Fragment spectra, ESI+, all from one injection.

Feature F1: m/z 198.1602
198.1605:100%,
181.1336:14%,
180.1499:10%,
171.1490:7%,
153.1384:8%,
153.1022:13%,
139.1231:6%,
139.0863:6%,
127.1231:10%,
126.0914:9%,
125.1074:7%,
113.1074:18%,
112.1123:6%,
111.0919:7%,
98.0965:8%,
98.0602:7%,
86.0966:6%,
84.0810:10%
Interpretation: Tentative composition C10H20N3O+. Estimated probability 0.69. Retention time: 0.5 min.
Assigned peaks: 198.1605 = C10H20N3O+ (precursor); 181.1336 = C10H17N2O+; 180.1499 = C10H18N3+; 171.1490 = C9H19N2O+; 153.1384 = C9H17N2+; 153.1022 = C8H13N2O+; 139.1231 = C8H15N2+; 139.0863 = C7H11N2O+; 127.1231 = C7H15N2+; 126.0914 = C7H12NO+; 125.1074 = C7H13N2+; 113.1074 = C6H13N2+; 112.1123 = C7H14N+; 111.0919 = C6H11N2+; 98.0965 = C6H12N+; 98.0602 = C5H8NO+; 86.0966 = C5H12N+; 84.0810 = C5H10N+

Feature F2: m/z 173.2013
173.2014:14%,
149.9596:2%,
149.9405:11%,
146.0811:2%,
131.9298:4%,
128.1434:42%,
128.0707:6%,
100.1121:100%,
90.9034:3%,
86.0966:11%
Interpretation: C10H25N2+; most likely C10H24N2 as [M+H]+. No structure assigned. Likely class: Organonitrogen compounds. Estimated probability 0.98. Retention time: 0.5 min.
Assigned peaks: 173.2014 = C10H25N2+ (precursor); 128.1434 = C8H18N+; 100.1121 = C6H14N+; 86.0966 = C5H12N+

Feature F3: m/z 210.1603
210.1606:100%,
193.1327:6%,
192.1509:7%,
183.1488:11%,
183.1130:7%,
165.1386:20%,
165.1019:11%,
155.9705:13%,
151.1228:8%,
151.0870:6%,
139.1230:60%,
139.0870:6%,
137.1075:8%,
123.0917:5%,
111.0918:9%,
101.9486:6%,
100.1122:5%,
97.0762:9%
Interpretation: Tentative composition C11H20N3O+. Estimated probability 0.66. Retention time: 0.5 min.
Assigned peaks: 210.1606 = C11H20N3O+ (precursor); 193.1327 = C11H17N2O+; 183.1488 = C10H19N2O+; 165.1386 = C10H17N2+; 165.1019 = C9H13N2O+; 151.1228 = C9H15N2+; 151.0870 = C8H11N2O+; 139.1230 = C8H15N2+; 139.0870 = C7H11N2O+; 137.1075 = C8H13N2+; 123.0917 = C7H11N2+; 111.0918 = C6H11N2+; 100.1122 = C6H14N+; 97.0762 = C5H9N2+

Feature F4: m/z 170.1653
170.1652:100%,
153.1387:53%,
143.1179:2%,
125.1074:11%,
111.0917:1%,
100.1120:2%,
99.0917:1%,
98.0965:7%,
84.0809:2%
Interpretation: Composition C9H20N3+; not identified further. Estimated probability 0.99. Retention time: 0.5 min.
Assigned peaks: 170.1652 = C9H20N3+ (precursor); 153.1387 = C9H17N2+; 125.1074 = C7H13N2+; 98.0965 = C6H12N+

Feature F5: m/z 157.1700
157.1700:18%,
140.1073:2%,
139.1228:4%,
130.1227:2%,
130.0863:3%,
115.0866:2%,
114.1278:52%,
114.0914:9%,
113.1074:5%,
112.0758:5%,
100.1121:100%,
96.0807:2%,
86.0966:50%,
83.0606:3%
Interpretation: C9H21N2+; most likely C9H20N2 as [M+H]+. No structure assigned. Estimated probability 0.92. Retention time: 0.5 min.
Assigned peaks: 157.1700 = C9H21N2+ (precursor); 114.1278 = C7H16N+; 113.1074 = C6H13N2+; 100.1121 = C6H14N+; 86.0966 = C5H12N+

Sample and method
Mass spectrometer: Q Exactive
Study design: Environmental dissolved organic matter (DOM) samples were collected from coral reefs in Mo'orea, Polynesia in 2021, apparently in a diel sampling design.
Sample: run type: blank
Data set: Moorea2021 Diel PearlJam Recharge
